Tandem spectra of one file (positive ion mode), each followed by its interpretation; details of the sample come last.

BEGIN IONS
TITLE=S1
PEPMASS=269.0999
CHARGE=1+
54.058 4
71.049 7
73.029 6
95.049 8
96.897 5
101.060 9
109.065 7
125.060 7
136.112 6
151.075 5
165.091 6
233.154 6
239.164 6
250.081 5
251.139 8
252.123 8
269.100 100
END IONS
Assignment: Composition C11H18NaO6+; not identified further. Another ion of the same compound would help confirm this. Confidence 0.95. It comes off at 112 s.

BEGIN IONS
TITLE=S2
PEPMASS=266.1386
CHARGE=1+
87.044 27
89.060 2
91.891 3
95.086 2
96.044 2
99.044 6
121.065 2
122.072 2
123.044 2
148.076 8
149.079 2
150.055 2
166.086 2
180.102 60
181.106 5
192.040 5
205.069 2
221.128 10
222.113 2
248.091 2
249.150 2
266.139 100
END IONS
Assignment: Peaks explained: 180.102 C10H14NO2+, 87.044 C4H7O2+. Composition C14H20NO4+; not identified further. Confidence 0.99. It comes off at 117 s.

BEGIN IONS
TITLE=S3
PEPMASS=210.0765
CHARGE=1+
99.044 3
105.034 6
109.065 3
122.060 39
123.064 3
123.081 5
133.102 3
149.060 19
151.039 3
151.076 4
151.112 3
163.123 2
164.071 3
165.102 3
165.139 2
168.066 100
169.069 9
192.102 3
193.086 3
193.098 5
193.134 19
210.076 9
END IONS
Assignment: C10H12NO4+; most likely C10H11NO4 as [M+H]+. No structure assigned. Confidence 0.97. It comes off at 118 s.

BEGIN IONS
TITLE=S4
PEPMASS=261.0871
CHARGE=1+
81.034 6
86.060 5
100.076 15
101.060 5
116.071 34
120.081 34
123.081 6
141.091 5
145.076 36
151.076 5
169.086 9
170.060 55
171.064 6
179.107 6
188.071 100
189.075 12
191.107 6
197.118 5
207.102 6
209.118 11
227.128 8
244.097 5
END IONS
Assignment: Assigned ions: 188.071 C11H10NO2+, 170.060 C11H8NO+, 151.076 C9H11O2+, 145.076 C9H9N2+, 120.081 C8H10N+, 81.034 C5H5O+. C13H13N2O4+; most likely C13H12N2O4 as [M+H]+. No structure assigned. Confidence 0.93. It comes off at 122 s.
Chance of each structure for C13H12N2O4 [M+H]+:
  O=C(O)C1Cc2c([nH]c3ccccc23)C(C(=O)O)N1 49%
  none of these 51%

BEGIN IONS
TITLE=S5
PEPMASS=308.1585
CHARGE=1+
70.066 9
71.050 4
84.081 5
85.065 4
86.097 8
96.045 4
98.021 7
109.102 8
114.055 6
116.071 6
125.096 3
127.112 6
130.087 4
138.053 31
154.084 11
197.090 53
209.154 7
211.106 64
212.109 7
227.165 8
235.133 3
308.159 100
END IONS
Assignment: Fragments: 211.106 C8H16N2NaO3+, 197.090 C7H14N2NaO3+, 154.084 C6H13NNaO2+, 138.053 C5H9NNaO2+. C13H23N3NaO4+; most likely C13H23N3O4 as [M+Na]+. No structure assigned. Confidence 0.97. It comes off at 122 s.

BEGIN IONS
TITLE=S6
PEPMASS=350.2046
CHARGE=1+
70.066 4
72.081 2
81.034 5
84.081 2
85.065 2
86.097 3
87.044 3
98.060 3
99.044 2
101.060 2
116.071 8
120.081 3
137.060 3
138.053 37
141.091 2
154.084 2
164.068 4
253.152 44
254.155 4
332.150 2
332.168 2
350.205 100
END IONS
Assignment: Main product ions: 253.152 C11H22N2NaO3+, 138.053 C5H9NNaO2+, 116.071 C5H10NO2+. C16H29N3NaO4+; most likely C16H29N3O4 as [M+Na]+. No structure assigned. Likely class: Carboxylic acids and derivatives. Confidence 0.94. It comes off at 123 s.
Chance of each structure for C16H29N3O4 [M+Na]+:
  Val-Leu-Pro, CC(C)CC(NC(=O)C(N)C(C)C)C(=O)N1CCCC1C(=O)O 22%
  Val-Ile-Pro, CCC(C)C(NC(=O)C(N)C(C)C)C(=O)N1CCCC1C(=O)O 14%
  none of these 64%

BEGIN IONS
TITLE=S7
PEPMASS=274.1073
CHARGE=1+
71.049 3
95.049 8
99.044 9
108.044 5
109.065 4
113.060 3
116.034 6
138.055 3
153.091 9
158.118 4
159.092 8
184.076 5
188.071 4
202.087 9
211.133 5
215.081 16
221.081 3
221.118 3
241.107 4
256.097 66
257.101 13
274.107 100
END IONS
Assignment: C15H16NO4+; most likely C15H15NO4 as [M+H]+. No structure assigned. Confidence 0.72. It comes off at 126 s.

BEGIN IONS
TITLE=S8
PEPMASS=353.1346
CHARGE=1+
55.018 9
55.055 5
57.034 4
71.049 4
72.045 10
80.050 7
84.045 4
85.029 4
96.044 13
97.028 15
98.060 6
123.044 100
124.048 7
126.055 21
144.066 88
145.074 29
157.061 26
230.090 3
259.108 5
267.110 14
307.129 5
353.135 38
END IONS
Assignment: Composition C16H21N2O7+; not identified further. Confidence 0.99. It comes off at 132 s.

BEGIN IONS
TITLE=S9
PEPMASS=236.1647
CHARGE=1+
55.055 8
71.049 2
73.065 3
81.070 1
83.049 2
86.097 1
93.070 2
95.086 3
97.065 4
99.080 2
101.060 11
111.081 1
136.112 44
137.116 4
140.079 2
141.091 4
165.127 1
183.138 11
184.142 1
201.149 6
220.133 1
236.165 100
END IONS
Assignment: Composition C14H22NO2+; not identified further. Confidence 1.00. It comes off at 136 s.

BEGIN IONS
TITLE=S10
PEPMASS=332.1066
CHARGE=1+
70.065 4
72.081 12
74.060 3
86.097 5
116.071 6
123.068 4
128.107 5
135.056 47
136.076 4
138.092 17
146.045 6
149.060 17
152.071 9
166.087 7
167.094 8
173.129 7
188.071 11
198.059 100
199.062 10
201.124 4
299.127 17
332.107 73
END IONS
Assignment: C16H18N3O3S+; most likely C16H17N3O3S as [M+H]+. No structure assigned. Likely class: Benzimidazoles. Confidence 0.96. It comes off at 140 s.
Chance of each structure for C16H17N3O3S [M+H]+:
  COc1c(CO)cnc(CSc2nc3ccc(O)cc3[nH]2)c1C (in silico) 15%
  COc1c(C)cnc(CSc2nc3ccc(O)cc3[nH]2)c1OC 8%
  none of these 77%

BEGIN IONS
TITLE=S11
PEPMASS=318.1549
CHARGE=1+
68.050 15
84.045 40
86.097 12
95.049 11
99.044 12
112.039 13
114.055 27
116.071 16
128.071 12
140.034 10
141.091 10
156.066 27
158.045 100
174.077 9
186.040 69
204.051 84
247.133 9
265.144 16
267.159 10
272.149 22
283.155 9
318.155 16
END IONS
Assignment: Peaks explained: 204.051 C7H10NO6+, 186.040 C7H8NO5+, 158.045 C6H8NO4+, 84.045 C4H6NO+. C14H24NO7+; most likely C14H23NO7 as [M+H]+. No structure assigned. Likely class: Carboxylic acids and derivatives. Confidence 0.95. It comes off at 145 s.

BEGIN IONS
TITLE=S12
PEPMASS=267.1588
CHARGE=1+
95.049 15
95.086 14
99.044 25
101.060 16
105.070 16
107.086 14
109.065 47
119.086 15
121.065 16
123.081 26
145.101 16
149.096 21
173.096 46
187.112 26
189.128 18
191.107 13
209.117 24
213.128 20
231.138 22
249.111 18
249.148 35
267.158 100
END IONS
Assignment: Unknown. It comes off at 146 s.

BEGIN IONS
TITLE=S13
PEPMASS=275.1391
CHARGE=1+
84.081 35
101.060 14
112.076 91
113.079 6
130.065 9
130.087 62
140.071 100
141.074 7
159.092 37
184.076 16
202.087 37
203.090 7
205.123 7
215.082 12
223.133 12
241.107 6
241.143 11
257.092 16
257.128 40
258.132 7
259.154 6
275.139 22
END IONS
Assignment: Fragment formulas: 257.128 C15H17N2O2+, 202.087 C12H12NO2+, 159.092 C10H11N2+, 140.071 C7H10NO2+, 130.087 C6H12NO2+, 112.076 C6H10NO+. C15H19N2O3+; most likely C15H18N2O3 as [M+H]+. No structure assigned. Confidence 0.90. It comes off at 149 s.

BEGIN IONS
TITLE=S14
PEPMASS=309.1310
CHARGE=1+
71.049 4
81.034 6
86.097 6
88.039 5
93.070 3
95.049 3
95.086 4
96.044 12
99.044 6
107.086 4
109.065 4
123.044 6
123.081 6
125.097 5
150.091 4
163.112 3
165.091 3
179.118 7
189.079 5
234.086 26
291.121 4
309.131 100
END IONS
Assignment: Assigned ions: 179.118 C10H15N2O+, 123.081 C8H11O+, 99.044 C5H7O2+, 96.044 C5H6NO+, 86.097 C5H12N+, 81.034 C5H5O+. Level 4: C12H16N6O4 | [M+H]+. It comes off at 157 s.

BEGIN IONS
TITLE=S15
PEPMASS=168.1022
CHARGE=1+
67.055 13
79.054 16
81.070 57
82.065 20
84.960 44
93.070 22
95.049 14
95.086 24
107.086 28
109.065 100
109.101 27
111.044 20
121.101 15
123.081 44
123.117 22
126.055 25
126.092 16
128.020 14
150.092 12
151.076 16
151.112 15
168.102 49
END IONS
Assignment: C9H14NO2+; most likely C9H13NO2 as [M+H]+. No structure assigned. Confidence 0.75. It comes off at 158 s.
Chance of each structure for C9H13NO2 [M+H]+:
  Azaspirodecanedione, O=C1CC2(CCCC2)CC(=O)N1 42%
  none of these 58%

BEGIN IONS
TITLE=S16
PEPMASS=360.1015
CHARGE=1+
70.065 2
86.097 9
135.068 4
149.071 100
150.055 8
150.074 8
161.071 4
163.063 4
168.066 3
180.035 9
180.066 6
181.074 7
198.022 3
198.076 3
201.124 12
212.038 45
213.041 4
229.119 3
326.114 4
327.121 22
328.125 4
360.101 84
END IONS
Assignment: Level 3: C17H17N3O4S | [M+H]+ | Omeprazole sulfide 5-carboxylic acid or isomer | COc1ccc2[nH]c(SCc3ncc(C(=O)O)c(OC)c3C)nc2c1. It comes off at 159 s.

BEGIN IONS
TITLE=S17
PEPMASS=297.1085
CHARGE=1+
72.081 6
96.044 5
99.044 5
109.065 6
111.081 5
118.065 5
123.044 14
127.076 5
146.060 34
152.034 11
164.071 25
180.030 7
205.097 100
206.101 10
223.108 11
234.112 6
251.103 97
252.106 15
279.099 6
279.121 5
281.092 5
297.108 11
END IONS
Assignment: Assigned ions: 251.103 C12H15N2O4+, 205.097 C11H13N2O2+. C13H17N2O6+; most likely C13H16N2O6 as [M+H]+. No structure assigned. Likely class: Carboxylic acids and derivatives. Confidence 0.97. It comes off at 159 s.

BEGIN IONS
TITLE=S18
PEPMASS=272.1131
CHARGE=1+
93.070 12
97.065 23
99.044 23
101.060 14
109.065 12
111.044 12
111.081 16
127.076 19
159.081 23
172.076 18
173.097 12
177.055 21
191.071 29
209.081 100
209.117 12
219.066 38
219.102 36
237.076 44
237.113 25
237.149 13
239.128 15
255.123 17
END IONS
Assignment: Peaks explained: 237.076 C12H13O5+, 219.066 C12H11O4+, 209.081 C11H13O4+. C12H18NO6+; most likely C12H14O6 as [M+NH4]+. No structure assigned. Confidence 0.95. It comes off at 162 s.

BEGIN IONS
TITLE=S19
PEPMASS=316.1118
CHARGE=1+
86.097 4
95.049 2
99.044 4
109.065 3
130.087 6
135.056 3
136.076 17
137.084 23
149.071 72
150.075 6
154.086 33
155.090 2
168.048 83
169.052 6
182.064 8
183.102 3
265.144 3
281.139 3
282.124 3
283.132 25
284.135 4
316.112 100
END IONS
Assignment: Peaks explained: 168.048 C8H10NOS+, 149.071 C8H9N2O+. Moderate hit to Omeprazole 4-desmethylthioether, COc1ccc2[nH]c(SCc3[nH]cc(C)c(=O)c3C)nc2c1; C16H17N3O2S as [M+H]+. The formula is firmer than the structure. Class: Benzimidazoles. It comes off at 163 s.

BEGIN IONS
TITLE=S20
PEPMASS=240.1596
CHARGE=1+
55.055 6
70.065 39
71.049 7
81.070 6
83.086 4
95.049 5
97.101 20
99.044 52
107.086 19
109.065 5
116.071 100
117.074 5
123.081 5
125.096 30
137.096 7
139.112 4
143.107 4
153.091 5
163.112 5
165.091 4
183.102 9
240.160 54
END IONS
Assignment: Composition C13H22NO3+; not identified further. Likely class: Carboxylic acids and derivatives. Confidence 1.00. It comes off at 166 s.

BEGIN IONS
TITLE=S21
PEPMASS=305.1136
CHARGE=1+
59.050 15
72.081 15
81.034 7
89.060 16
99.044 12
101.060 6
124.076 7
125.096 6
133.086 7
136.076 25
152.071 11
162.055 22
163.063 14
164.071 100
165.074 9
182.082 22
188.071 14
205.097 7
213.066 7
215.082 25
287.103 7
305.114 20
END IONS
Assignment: C15H17N2O5+; most likely C15H16N2O5 as [M+H]+. No structure assigned. Confidence 0.79. It comes off at 166 s.

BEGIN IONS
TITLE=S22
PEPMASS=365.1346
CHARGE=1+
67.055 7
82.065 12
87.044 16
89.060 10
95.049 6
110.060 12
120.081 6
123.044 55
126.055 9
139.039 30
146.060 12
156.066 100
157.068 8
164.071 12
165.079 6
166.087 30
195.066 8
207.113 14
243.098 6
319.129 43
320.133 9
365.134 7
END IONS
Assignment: Fragment formulas: 319.129 C16H19N2O5+, 156.066 C7H10NO3+, 139.039 C7H7O3+, 123.044 C7H7O2+. C17H21N2O7+; most likely C17H20N2O7 as [M+H]+. No structure assigned. Confidence 0.80. It comes off at 168 s.

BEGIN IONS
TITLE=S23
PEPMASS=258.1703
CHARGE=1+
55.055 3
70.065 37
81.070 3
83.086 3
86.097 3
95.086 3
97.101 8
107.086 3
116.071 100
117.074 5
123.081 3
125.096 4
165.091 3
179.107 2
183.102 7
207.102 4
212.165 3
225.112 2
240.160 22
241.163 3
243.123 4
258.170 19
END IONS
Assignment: Assigned ions: 240.160 C13H22NO3+, 116.071 C5H10NO2+, 70.065 C4H8N+. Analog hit: 3-hydroxylauroyl proline | CCCCCCCCCC(O)CC(=O)N1CCCC1C(=O)O | [M+H]+ | delta -56.0626 | -C4H8. Ion C13H24NO4+, neutral C13H23NO4. Probably C4H8 fewer (shorter chain); the site is not known. The link is tentative. It comes off at 173 s.

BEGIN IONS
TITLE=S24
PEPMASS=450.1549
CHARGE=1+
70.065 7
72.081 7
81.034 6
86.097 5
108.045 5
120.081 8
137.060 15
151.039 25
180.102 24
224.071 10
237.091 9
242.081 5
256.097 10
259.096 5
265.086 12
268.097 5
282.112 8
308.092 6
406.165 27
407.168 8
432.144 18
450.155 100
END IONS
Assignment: C25H24NO7+; most likely C25H23NO7 as [M+H]+. No structure assigned. Confidence 0.90. It comes off at 173 s.

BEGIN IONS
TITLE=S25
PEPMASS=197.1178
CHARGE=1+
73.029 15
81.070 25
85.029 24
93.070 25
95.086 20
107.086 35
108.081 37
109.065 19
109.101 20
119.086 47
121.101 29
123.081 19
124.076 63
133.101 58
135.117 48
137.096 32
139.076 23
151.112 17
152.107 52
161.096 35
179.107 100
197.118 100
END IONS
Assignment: Composition C11H17O3+; not identified further. Confidence 0.92. It comes off at 173 s.
Chance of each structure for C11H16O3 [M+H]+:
  Loliolide, CC1(C)CC(O)CC2(C)OC(=O)C=C12 19%
  none of these 81%

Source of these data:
Species: Homo sapiens
Acquired on: Q Exactive
Study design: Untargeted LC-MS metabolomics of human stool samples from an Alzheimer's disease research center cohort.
Material: stool
Title: U19 Stanford ADRC Samples
Keywords: metabolomics, stool samples
MassIVE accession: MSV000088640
